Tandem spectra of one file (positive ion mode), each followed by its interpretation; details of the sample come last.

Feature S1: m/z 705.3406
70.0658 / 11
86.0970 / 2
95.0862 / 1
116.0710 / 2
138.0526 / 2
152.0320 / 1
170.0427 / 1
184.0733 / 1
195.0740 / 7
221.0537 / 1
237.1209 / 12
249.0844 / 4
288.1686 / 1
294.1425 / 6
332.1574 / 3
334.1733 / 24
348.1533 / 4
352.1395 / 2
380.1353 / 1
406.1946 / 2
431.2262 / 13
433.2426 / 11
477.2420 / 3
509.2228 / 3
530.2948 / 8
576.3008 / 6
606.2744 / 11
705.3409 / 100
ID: Ion C31H50N6NaO11+, likely [M+Na]+ of C31H50N6O11; structure open. Confidence 0.93. It comes off at 11.4 min.
Fragment ions: m/z 705.3409 C31H50N6NaO11+ (precursor); m/z 606.2744 C26H41N5NaO10+ loss of C5H9NO; m/z 576.3008 C26H43N5NaO8+; m/z 509.2228 C21H34N4NaO9+; m/z 477.2420 C19H38N2NaO10+; m/z 348.1533 C15H23N3NaO5+; m/z 332.1574 C12H22N5O6+; m/z 294.1425 C12H21N3NaO4+; m/z 288.1686 C14H23N3NaO2+; m/z 249.0844 C10H14N2NaO4+; m/z 237.1209 C10H18N2NaO3+; m/z 221.0537 C8H10N2NaO4+; m/z 195.0740 C7H12N2NaO3+; m/z 184.0733 C10H11NNaO+; m/z 170.0427 C5H9NNaO4+; m/z 152.0320 C5H7NNaO3+; m/z 138.0526 C5H9NNaO2+; m/z 116.0710 C5H10NO2+; m/z 95.0862 C7H11+; m/z 86.0970 C5H12N+; m/z 70.0658 C4H8N+

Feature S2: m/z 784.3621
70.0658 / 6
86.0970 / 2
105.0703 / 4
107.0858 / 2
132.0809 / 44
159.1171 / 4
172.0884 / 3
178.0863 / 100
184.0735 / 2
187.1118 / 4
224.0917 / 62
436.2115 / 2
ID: Not annotated. It comes off at 11.2 min.

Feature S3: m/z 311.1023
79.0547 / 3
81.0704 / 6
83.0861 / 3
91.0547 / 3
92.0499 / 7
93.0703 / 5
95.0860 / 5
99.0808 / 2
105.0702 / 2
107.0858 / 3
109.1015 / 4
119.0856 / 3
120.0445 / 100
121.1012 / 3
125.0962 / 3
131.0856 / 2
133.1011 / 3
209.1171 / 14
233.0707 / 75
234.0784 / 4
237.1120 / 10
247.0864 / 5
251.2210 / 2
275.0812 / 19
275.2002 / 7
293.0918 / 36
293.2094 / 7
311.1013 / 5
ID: Tentative composition C17H15N2O4+. Confidence 0.66. It comes off at 10.9 min.
Fragment ions: m/z 311.1013 C17H15N2O4+ (precursor); m/z 293.0918 C17H13N2O3+ loss of H2O; m/z 275.0812 C17H11N2O2+ loss of 2 H2O; m/z 247.0864 C16H11N2O+ loss of CH2O2 + H2O; m/z 233.0707 C15H9N2O+ loss of C2H6O3; m/z 120.0445 C7H6NO+; m/z 93.0703 C7H9+; m/z 92.0499 C6H6N+; m/z 81.0704 C6H9+

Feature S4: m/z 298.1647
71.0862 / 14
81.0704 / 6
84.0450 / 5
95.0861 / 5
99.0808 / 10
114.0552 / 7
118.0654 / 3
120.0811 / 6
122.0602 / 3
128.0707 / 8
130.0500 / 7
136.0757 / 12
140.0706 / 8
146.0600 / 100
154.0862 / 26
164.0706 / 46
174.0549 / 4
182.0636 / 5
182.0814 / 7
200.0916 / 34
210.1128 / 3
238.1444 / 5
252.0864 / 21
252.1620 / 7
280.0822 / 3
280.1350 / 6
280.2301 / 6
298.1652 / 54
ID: Ion formula C15H24NO5+; adduct and structure open. Confidence 0.99. It comes off at 11.3 min.
Fragment ions: m/z 298.1652 C15H24NO5+ (precursor); m/z 238.1444 C13H20NO3+ loss of C2H4O2; m/z 200.0916 C9H14NO4+ loss of C6H10O; m/z 182.0814 C9H12NO3+; m/z 164.0706 C9H10NO2+; m/z 154.0862 C8H12NO2+; m/z 146.0600 C9H8NO+; m/z 140.0706 C7H10NO2+; m/z 136.0757 C8H10NO+; m/z 130.0500 C5H8NO3+; m/z 128.0707 C6H10NO2+; m/z 120.0811 C8H10N+; m/z 114.0552 C5H8NO2+; m/z 99.0808 C6H11O+; m/z 95.0861 C7H11+; m/z 84.0450 C4H6NO+; m/z 81.0704 C6H9+; m/z 71.0862 C5H11+

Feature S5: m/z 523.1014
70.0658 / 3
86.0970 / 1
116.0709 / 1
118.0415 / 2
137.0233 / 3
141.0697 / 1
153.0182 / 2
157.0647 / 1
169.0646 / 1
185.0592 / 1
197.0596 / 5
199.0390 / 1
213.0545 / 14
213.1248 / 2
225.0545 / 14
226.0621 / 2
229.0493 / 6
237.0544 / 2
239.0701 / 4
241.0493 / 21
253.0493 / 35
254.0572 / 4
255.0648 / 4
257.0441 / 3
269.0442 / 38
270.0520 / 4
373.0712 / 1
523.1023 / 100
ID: Ion C30H19O9+, likely [M+H]+ of C30H18O9; structure open. Class: Isoflavonoids. Confidence 0.97. It comes off at 10.8 min.
Chance of each structure for C30H18O9 [M+H]+: O=c1c(-c2ccc(O)c(Oc3ccc(-c4coc5cc(O)cc(O)c5c4=O)cc3)c2)coc2cc(O)ccc12: 0.10; O=c1c(-c2ccc(Oc3cc(-c4coc5cc(O)cc(O)c5c4=O)ccc3O)cc2)coc2cc(O)ccc12: 0.09; not listed: 0.81
Fragment ions: m/z 523.1023 C30H19O9+ (precursor); m/z 270.0520 C15H10O5+•; m/z 269.0442 C15H9O5+; m/z 257.0441 C14H9O5+; m/z 255.0648 C15H11O4+; m/z 254.0572 C15H10O4+•; m/z 253.0493 C15H9O4+; m/z 241.0493 C14H9O4+; m/z 239.0701 C15H11O3+; m/z 237.0544 C15H9O3+; m/z 229.0493 C13H9O4+; m/z 225.0545 C14H9O3+; m/z 213.0545 C13H9O3+; m/z 197.0596 C13H9O2+; m/z 153.0182 C7H5O4+; m/z 137.0233 C7H5O3+

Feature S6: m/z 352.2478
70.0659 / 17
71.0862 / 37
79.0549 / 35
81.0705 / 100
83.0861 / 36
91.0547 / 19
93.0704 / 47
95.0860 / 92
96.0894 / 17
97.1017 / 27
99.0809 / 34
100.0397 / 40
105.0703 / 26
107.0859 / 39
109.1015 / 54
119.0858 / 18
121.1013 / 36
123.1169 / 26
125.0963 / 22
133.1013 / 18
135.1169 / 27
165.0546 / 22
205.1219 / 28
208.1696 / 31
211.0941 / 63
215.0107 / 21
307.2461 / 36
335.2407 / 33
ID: Ion formula C20H34NO4+; adduct and structure open. Confidence 1.00. It comes off at 11.1 min.
Fragment ions: m/z 208.1696 C13H22NO+; m/z 205.1219 C13H17O2+; m/z 165.0546 C9H9O3+; m/z 135.1169 C10H15+; m/z 133.1013 C10H13+; m/z 125.0963 C8H13O+; m/z 123.1169 C9H15+; m/z 121.1013 C9H13+; m/z 119.0858 C9H11+; m/z 109.1015 C8H13+; m/z 107.0859 C8H11+; m/z 105.0703 C8H9+; m/z 100.0397 C4H6NO2+; m/z 99.0809 C6H11O+; m/z 97.1017 C7H13+; m/z 95.0860 C7H11+; m/z 93.0704 C7H9+; m/z 91.0547 C7H7+; m/z 83.0861 C6H11+; m/z 81.0705 C6H9+; m/z 79.0549 C6H7+; m/z 71.0862 C5H11+; m/z 70.0659 C4H8N+

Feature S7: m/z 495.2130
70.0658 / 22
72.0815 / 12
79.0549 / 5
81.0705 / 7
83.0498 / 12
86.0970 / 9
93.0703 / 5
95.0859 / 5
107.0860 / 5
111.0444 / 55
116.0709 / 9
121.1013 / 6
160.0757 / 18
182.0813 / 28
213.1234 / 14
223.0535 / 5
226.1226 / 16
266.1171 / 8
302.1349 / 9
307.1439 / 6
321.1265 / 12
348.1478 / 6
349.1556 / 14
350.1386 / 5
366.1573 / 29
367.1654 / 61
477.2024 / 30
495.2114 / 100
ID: Ion formula C27H31N2O7+; adduct and structure open. Confidence 0.99. It comes off at 10.8 min.
Fragment ions: m/z 495.2114 C27H31N2O7+ (precursor); m/z 477.2024 C27H29N2O6+ loss of H2O; m/z 367.1654 C21H23N2O4+; m/z 366.1573 C21H22N2O4+•; m/z 350.1386 C21H20NO4+; m/z 349.1556 C21H21N2O3+; m/z 348.1478 C21H20N2O3+•; m/z 307.1439 C19H19N2O2+; m/z 266.1171 C17H16NO2+; m/z 226.1226 C15H16NO+; m/z 213.1234 C10H17N2O3+; m/z 182.0813 C9H12NO3+; m/z 160.0757 C10H10NO+; m/z 121.1013 C9H13+; m/z 116.0709 C5H10NO2+; m/z 111.0444 C6H7O2+; m/z 107.0860 C8H11+; m/z 95.0859 C7H11+; m/z 93.0703 C7H9+; m/z 86.0970 C5H12N+; m/z 83.0498 C5H7O+; m/z 81.0705 C6H9+; m/z 79.0549 C6H7+; m/z 72.0815 C4H10N+; m/z 70.0658 C4H8N+

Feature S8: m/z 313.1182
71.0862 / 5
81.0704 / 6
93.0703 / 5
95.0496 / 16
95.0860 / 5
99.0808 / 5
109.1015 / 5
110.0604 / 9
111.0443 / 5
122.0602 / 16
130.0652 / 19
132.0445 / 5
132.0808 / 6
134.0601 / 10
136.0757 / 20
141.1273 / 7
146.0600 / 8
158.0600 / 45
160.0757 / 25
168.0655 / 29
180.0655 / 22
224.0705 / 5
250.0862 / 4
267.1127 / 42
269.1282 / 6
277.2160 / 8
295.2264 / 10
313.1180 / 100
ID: Ion C17H17N2O4+, likely [M+H]+ of C17H16N2O4; structure open. Confidence 0.83. It comes off at 10.5 min.
Fragment ions: m/z 313.1180 C17H17N2O4+ (precursor); m/z 269.1282 C16H17N2O2+ loss of CO2; m/z 267.1127 C16H15N2O2+ loss of CH2O2; m/z 250.0862 C16H12NO2+ loss of CH5NO2; m/z 224.0705 C14H10NO2+ loss of C3H7NO2; m/z 180.0655 C9H10NO3+; m/z 168.0655 C8H10NO3+; m/z 160.0757 C10H10NO+; m/z 158.0600 C10H8NO+; m/z 146.0600 C9H8NO+; m/z 136.0757 C8H10NO+; m/z 134.0601 C8H8NO+; m/z 132.0808 C9H10N+; m/z 132.0445 C8H6NO+; m/z 130.0652 C9H8N+; m/z 122.0602 C7H8NO+; m/z 111.0443 C6H7O2+; m/z 110.0604 C6H8NO+; m/z 99.0808 C6H11O+; m/z 95.0860 C7H11+; m/z 95.0496 C6H7O+; m/z 93.0703 C7H9+; m/z 81.0704 C6H9+; m/z 71.0862 C5H11+

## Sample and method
Source given for the study: Streptomyces
MS platform: Q Exactive
Sample: extract: methanol; genotype: wild type; medium: SY
Data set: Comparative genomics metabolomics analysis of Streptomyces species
